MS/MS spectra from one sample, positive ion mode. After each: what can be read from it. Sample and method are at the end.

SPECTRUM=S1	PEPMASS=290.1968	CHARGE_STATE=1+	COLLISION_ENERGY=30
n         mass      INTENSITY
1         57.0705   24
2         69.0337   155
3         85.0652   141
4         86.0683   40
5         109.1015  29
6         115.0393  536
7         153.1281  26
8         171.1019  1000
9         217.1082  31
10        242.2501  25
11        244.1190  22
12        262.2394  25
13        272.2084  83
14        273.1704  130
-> The ion is C14H28NO5+. Confidence 1.00. tR 1.0 min.
Peaks: 69.0337 = C4H5O+; 85.0652 = C5H9O+; 115.0393 = C5H7O3+; 171.1019 = C9H15O3+; 273.1704 = C14H25O5+ (loss of NH3)

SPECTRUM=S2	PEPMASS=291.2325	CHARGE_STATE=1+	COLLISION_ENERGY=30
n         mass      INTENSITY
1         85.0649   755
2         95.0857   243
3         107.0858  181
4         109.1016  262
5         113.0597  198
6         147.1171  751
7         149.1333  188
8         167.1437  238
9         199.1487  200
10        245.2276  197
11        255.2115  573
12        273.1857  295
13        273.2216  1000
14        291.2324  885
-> The ion is C19H31O2+. Confidence 1.00. tR 1.0 min.
Peaks: 85.0649 = C5H9O+; 95.0857 = C7H11+; 107.0858 = C8H11+; 109.1016 = C8H13+; 113.0597 = C6H9O2+; 147.1171 = C11H15+; 149.1333 = C11H17+; 167.1437 = C11H19O+; 245.2276 = C18H29+ (loss of CH2O2); 255.2115 = C19H27+ (loss of 2 H2O); 273.2216 = C19H29O+ (loss of H2O); 291.2324 = precursor

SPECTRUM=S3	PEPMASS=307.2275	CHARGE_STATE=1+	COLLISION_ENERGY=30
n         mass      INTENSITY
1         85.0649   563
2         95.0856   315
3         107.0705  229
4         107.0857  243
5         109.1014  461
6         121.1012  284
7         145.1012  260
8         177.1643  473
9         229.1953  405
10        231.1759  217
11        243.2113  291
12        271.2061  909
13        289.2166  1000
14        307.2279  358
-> The ion is C19H31O3+. Confidence 1.00. tR 1.0 min.
Peaks: 85.0649 = C5H9O+; 95.0856 = C7H11+; 107.0705 = C4H11O3+; 107.0857 = C8H11+; 109.1014 = C8H13+; 121.1012 = C9H13+; 145.1012 = C11H13+; 177.1643 = C13H21+; 229.1953 = C17H25+ (loss of C2H6O3); 243.2113 = C18H27+ (loss of CH2O2 + H2O); 271.2061 = C19H27O+ (loss of 2 H2O); 289.2166 = C19H29O2+ (loss of H2O); 307.2279 = precursor

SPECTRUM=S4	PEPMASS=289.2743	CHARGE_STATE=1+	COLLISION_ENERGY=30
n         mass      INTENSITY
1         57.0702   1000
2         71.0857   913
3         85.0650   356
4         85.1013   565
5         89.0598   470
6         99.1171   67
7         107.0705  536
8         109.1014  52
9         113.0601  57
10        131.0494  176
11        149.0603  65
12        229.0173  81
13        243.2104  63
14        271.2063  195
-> Likely formula C17H36O3 ([M+H]+, ion C17H37O3+). Confidence 0.95. tR 1.0 min.
Peaks: 57.0702 = C4H9+; 71.0857 = C5H11+; 85.0650 = C5H9O+; 85.1013 = C6H13+; 99.1171 = C7H15+; 107.0705 = C4H11O3+; 109.1014 = C8H13+
Structure candidates for C17H36O3 [M+H]+, most likely first: 2-(2-tridecoxyethoxy)ethanol, CCCCCCCCCCCCCOCCOCCO, p=0.19; 2-[2-(11-methyldodecoxy)ethoxy]ethanol, CC(C)CCCCCCCCCCOCCOCCO, p=0.03; not listed, p=0.78

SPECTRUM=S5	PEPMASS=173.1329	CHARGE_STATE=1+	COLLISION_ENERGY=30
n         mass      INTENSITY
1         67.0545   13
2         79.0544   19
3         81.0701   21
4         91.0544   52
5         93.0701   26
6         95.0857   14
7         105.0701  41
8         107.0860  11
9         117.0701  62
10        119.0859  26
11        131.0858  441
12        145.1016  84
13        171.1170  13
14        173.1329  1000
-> The ion is C13H17+. Confidence 0.99. tR 1.0 min.
Peaks: 79.0544 = C6H7+ (loss of C7H10); 81.0701 = C6H9+ (loss of C7H8); 91.0544 = C7H7+ (loss of C6H10); 93.0701 = C7H9+ (loss of C6H8); 105.0701 = C8H9+ (loss of C5H8); 117.0701 = C9H9+ (loss of C4H8); 119.0859 = C9H11+ (loss of C4H6); 131.0858 = C10H11+ (loss of C3H6); 145.1016 = C11H13+ (loss of C2H4); 173.1329 = precursor

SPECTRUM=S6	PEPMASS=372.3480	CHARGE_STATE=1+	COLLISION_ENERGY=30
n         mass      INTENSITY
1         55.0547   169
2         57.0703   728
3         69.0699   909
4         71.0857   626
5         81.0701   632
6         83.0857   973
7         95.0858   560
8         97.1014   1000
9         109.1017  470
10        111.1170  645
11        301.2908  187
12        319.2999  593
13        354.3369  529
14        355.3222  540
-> The ion is C22H46NO3+. Confidence 1.00. tR 1.2 min.
Peaks: 55.0547 = C4H7+; 57.0703 = C4H9+; 69.0699 = C5H9+; 71.0857 = C5H11+; 81.0701 = C6H9+; 83.0857 = C6H11+; 95.0858 = C7H11+; 97.1014 = C7H13+; 109.1017 = C8H13+; 111.1170 = C8H15+; 319.2999 = C22H39O+ (loss of 2 H2O + NH3); 354.3369 = C22H44NO2+ (loss of H2O); 355.3222 = C22H43O3+ (loss of NH3)

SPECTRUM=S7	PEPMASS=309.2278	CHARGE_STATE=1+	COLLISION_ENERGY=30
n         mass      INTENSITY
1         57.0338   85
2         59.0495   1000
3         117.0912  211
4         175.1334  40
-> Likely formula C15H32O6 ([M+H]+, ion C15H33O6+). Class: Organooxygen compounds. Confidence 1.00. tR 1.2 min.
Peaks: 57.0338 = C3H5O+; 59.0495 = C3H7O+; 117.0912 = C6H13O2+; 175.1334 = C9H19O3+
Structure candidates for C15H32O6 [M+H]+, most likely first: PPG (5), CC(O)COC(C)COC(C)COC(C)COC(C)CO, p=0.28; CC(O)COCC(C)OC(C)COCC(C)OC(C)CO, p=0.08; CC(O)COC(C)COCC(C)OCC(C)OCC(C)O, p=0.04; OCCCOCCCOCCCOCCCOCCCO, p=0.03; not listed, p=0.57

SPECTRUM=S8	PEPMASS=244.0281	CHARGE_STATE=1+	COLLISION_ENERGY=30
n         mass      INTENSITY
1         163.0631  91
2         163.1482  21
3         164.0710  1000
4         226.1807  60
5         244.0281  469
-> Formula C9H9NO5S ([M+H]+), rings plus double bonds: 6. No structure assigned. tR 1.3 min.
Peaks: 164.0710 = C9H10NO2+ (loss of SO3); 244.0281 = precursor

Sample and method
Organism or sample type: Homo sapiens
Mass spectrometer: Thermo Q Exactive Plus Orbitrap
Time: time point 18
Method: HILIC, positive mode
Material: jejunum lumen supernatant
Sample: factor: Time point 18
Title: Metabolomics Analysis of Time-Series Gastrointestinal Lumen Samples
